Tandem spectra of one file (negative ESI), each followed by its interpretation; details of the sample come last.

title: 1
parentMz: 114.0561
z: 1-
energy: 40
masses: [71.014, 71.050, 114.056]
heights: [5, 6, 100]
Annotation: Ion C5H8NO2-, likely [M-H]- of C5H9NO2; structure open. Retention 18.5 min.
Fragment ions: 114.056 C5H8NO2- precursor; 71.050 C4H7O-; 71.014 C3H3O2-

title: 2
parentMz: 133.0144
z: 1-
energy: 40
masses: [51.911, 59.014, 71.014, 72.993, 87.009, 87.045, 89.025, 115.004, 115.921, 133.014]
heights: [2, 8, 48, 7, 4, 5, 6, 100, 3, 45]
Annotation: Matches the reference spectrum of Malic acid. Formula C4H6O5, ion [M-H]-, structure O=C(O)CC(O)C(=O)O. Belongs to Organic acids and derivatives / Hydroxy acids and derivatives. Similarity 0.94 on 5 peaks. Retention 18.5 min.
Fragment ions: 133.014 C4H5O5- precursor; 115.004 C4H3O4-; 89.025 C3H5O3-; 87.009 C3H3O3-; 72.993 C2HO3-; 71.014 C3H3O2-

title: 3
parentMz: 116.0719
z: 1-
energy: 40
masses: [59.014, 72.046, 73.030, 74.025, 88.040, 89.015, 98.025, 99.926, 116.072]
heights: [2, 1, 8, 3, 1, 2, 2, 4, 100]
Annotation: The ion is C5H10NO2-. Class: Carboxylic acids and derivatives. Retention 18.4 min.
Fragment ions: 116.072 C5H10NO2- precursor; 88.040 C3H6NO2-; 74.025 C2H4NO2-; 73.030 C3H5O2-; 72.046 C3H6NO-; 59.014 C2H3O2-

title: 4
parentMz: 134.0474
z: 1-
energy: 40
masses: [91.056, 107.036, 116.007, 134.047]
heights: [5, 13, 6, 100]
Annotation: The ion is C5H4N5-. Retention 18.6 min.
Fragment ions: 134.047 C5H4N5- precursor; 107.036 C4H3N4-

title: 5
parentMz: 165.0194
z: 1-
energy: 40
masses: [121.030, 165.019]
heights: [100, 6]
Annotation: Ion C8H5O4-, likely [M-H]- of C8H6O4; structure open. Retention 18.6 min.
Possible structures for C8H6O4 [M-H]- (probability): Terephthalic acid, O=C(O)c1ccc(C(=O)O)cc1 0.41; something else 0.59
Fragment ions: 165.019 C8H5O4- precursor; 121.030 C7H5O2-

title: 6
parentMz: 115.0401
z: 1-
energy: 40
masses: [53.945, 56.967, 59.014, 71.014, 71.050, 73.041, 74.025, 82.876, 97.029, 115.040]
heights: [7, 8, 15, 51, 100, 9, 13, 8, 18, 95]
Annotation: The ion is C5H7O3-. Retention 18.6 min.
Fragment ions: 115.040 C5H7O3- precursor; 97.029 C5H5O2-; 71.050 C4H7O-; 71.014 C3H3O2-; 59.014 C2H3O2-

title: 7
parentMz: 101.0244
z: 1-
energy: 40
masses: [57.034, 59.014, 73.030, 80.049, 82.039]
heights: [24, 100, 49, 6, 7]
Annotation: The ion is C4H5O3-. Retention 18.4 min.
Fragment ions: 73.030 C3H5O2-; 59.014 C2H3O2-; 57.034 C3H5O-

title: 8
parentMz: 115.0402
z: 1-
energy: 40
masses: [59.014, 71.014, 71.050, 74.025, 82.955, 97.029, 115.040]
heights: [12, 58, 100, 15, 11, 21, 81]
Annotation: The ion is C5H7O3-. Retention 18.3 min.
Fragment ions: 115.040 C5H7O3- precursor; 97.029 C5H5O2-; 71.050 C4H7O-; 71.014 C3H3O2-; 59.014 C2H3O2-

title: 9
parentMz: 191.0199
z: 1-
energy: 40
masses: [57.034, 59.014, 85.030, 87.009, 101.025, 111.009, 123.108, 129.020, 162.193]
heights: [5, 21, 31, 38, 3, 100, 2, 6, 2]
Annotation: C6H8O7, seen as [M-H]-. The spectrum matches Citric acid, O=C(O)CC(O)(CC(=O)O)C(=O)O (MSI level 2). Belongs to Carboxylic acids and derivatives. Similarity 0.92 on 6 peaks. Retention 18.5 min.
Fragment ions: 129.020 C5H5O4-; 111.009 C5H3O3-; 87.009 C3H3O3-; 85.030 C4H5O2-; 59.014 C2H3O2- acetate or sugar cross-ring ion; 57.034 C3H5O-

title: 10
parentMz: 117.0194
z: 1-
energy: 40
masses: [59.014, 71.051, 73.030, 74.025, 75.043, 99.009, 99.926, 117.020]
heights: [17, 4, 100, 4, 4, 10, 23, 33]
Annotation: The ion is C4H5O4-. Retention 18.5 min.
Fragment ions: 117.020 C4H5O4- precursor; 99.009 C4H3O3-; 73.030 C3H5O2-; 59.014 C2H3O2-

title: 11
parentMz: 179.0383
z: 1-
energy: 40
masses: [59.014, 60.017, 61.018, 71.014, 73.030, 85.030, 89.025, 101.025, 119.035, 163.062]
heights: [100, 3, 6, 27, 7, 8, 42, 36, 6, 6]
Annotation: Ion C6H11O4S-, likely [M-H]- of C6H12O4S; structure open. Class: Organooxygen compounds. Retention 18.4 min.
Possible structures for C6H12O4S [M-H]- (probability): S5-methyl-5-thio-ribose, CSCC1OC(O)C(O)C1O 0.22; 2-(hydroxymethyl)-5-methylsulfanyloxolane-3,4-diol, CSC1OC(CO)C(O)C1O 0.12; 2-(hydroxymethyl)-5-sulfanyloxane-3,4-diol, OCC1OCC(S)C(O)C1O 0.03; 2-(sulfanylmethyl)oxane-3,4,5-triol, OC1COC(CS)C(O)C1O (in silico) 0.03; something else 0.60
Fragment ions: 119.035 C4H7O4-; 101.025 C4H5O3-; 89.025 C3H5O3-; 85.030 C4H5O2-; 73.030 C3H5O2-; 71.014 C3H3O2-; 59.014 C2H3O2-

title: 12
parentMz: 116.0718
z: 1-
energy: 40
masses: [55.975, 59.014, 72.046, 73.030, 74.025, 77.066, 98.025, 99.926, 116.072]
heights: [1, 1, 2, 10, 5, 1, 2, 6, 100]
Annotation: The ion is C5H10NO2-. Class: Carboxylic acids and derivatives. Retention 18.5 min.
Fragment ions: 116.072 C5H10NO2- precursor; 74.025 C2H4NO2-; 73.030 C3H5O2-; 72.046 C3H6NO-; 59.014 C2H3O2-

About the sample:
Species: Mus musculus
Instrument: Thermo Q Exactive Plus Orbitrap
Genotype: ApoE knockout
Treatment: untreated
Material: bone marrow-derived macrophages
Run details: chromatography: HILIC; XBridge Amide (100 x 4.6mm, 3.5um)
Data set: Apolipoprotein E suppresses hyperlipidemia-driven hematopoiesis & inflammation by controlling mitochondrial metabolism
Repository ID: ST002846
